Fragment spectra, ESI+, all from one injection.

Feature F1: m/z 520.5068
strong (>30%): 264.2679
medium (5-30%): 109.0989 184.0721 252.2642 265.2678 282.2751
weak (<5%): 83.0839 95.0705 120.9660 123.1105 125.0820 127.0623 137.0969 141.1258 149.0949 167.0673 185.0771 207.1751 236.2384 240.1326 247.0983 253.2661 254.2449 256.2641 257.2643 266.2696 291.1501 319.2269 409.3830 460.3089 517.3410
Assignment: Cer 18:1;O2/16:0, C34H67NO3, [M+H-H2O]+; ceramide by its class-specific fragments. Double-bond positions are not determined. Elutes at 752 s.
Peak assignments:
- 282.2751 C18H36NO+
- 264.2679 C18H34N+
- 109.0989 C8H13+

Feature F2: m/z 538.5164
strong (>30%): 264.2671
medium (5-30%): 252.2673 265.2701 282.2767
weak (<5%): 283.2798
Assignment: [M+H]+ of Cer 18:1;O2/16:0, C34H67NO3 (rule-based lipid annotation). Elutes at 753 s.
Peak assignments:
- 282.2767 C18H36NO+
- 264.2671 C18H34N+
- 252.2673 C17H34N+

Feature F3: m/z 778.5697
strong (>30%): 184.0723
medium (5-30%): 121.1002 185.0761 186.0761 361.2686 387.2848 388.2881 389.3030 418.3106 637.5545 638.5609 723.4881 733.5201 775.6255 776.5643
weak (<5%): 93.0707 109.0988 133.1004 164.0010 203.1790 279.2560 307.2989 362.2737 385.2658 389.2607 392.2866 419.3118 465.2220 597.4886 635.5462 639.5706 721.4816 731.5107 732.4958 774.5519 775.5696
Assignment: Ion formula C45H81NO7P+; adduct and structure open. Likely class: Glycerophospholipids. Elutes at 709 s.
Peak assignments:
- 635.5462 C40H76O3P+ (loss of C5H5NO4)
- 389.3030 C25H41O3+
- 387.2848 C25H39O3+
- 385.2658 C18H42O6P+
- 361.2686 C23H37O3+
- 121.1002 C9H13+

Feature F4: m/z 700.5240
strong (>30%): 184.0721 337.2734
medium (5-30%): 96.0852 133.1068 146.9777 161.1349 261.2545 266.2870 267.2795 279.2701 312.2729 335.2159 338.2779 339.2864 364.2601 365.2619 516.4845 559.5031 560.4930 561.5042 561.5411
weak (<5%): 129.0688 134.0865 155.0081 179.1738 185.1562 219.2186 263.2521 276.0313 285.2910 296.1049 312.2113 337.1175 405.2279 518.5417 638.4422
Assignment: Ion formula C39H75NO7P+; adduct and structure open. Likely class: Glycerophospholipids. Elutes at 754 s.
Peak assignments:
- 559.5031 C37H67O3+ (loss of C2H8NO4P)
- 339.2864 C21H39O3+
- 261.2545 C19H33+
- 129.0688 C10H9+

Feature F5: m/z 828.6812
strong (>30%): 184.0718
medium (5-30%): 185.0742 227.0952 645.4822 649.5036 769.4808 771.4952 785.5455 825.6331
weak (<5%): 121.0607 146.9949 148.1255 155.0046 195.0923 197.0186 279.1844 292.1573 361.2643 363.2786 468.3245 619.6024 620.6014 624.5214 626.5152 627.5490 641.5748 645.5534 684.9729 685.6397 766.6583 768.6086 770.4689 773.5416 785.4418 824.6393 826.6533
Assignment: [M+H]+ of PC O-40:2, C48H94NO7P (rule-based lipid annotation). Sum composition; the individual chains are not resolved. Elutes at 742 s.
Peak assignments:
- 645.5534 C38H78O5P+ (loss of C10H17NO2)
- 645.4822 C36H70O7P+ (loss of C12H25N)
- 197.0186 C5H10O6P+

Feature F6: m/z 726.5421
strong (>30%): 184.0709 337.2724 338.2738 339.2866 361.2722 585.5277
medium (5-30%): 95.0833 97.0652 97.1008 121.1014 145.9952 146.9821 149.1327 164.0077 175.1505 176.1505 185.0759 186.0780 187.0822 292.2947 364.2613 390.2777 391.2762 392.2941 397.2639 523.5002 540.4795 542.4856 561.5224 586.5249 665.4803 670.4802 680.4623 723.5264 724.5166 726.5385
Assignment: Ion formula C41H77NO7P+; adduct and structure open. Likely class: Glycerophospholipids. Elutes at 690 s.
Peak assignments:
- 726.5385 C41H77NO7P+ precursor
- 665.4803 C39H70O6P+ (loss of C2H7NO)
- 586.5249 C35H73NO3P+ (loss of C6H4O4)
- 523.5002 C34H67O3+
- 390.2777 C27H36NO+
- 364.2613 C25H34NO+
- 361.2722 C23H37O3+
- 339.2866 C21H39O3+
- 337.2724 C21H37O3+
- 146.9821 C4H4O4P+
- 97.1008 C7H13+

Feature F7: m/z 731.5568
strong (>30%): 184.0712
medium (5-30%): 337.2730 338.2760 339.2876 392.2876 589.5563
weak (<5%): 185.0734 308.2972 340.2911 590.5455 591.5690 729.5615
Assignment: No annotation. Elutes at 773 s.

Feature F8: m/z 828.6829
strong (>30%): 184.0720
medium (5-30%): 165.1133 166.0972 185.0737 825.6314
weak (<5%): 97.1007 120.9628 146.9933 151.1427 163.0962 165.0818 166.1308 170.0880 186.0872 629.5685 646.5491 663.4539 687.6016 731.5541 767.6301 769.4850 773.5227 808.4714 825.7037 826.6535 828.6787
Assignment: [M+H]+ of PC O-40:2, C48H94NO7P (rule-based lipid annotation). Elutes at 782 s.
Peak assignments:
- 828.6787 C48H95NO7P+ precursor
- 165.1133 C10H15NO+•

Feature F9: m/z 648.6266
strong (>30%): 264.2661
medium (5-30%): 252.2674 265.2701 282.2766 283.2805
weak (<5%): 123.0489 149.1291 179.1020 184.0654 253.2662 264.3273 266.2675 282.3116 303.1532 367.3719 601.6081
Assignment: Fragments are those of a ceramide. Mass fits Cer 18:1;O2/24:1, C42H81NO3, as [M+H]+. Elutes at 756 s.
Peak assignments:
- 282.2766 C18H36NO+
- 264.2661 C18H34N+
- 252.2674 C17H34N+

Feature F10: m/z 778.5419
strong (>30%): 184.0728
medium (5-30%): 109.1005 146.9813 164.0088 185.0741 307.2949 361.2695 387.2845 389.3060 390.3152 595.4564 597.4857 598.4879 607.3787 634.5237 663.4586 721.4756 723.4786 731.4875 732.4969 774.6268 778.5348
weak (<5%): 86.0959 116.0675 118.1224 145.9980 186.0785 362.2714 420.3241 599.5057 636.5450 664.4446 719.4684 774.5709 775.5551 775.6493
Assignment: No annotation. Elutes at 780 s.

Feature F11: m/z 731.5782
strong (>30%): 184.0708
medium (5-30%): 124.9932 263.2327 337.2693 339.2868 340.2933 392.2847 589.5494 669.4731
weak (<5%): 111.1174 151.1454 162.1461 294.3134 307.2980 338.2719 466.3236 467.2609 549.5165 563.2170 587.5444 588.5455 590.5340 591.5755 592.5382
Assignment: Unknown. Elutes at 707 s.

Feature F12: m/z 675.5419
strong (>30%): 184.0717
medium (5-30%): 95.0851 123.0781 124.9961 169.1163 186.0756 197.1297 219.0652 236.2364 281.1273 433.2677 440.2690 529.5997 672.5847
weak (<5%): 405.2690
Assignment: sphingomyelin; SM 32:1;O2; C37H75N2O6P; [M+H]+. Elutes at 733 s.
Peak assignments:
- 433.2677 C22H42O6P+
- 236.2364 C16H30N+
- 124.9961 C4HN2O3+
- 123.0781 C8H11O+
- 95.0851 C7H11+

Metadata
Species: Homo sapiens
Instrument: maXis
Material: sputum
Clinical group: cystic fibrosis
Method: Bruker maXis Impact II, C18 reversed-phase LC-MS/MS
Extract: ethyl acetate and methanol
Data set: Longitudinal CF Sputum Samples
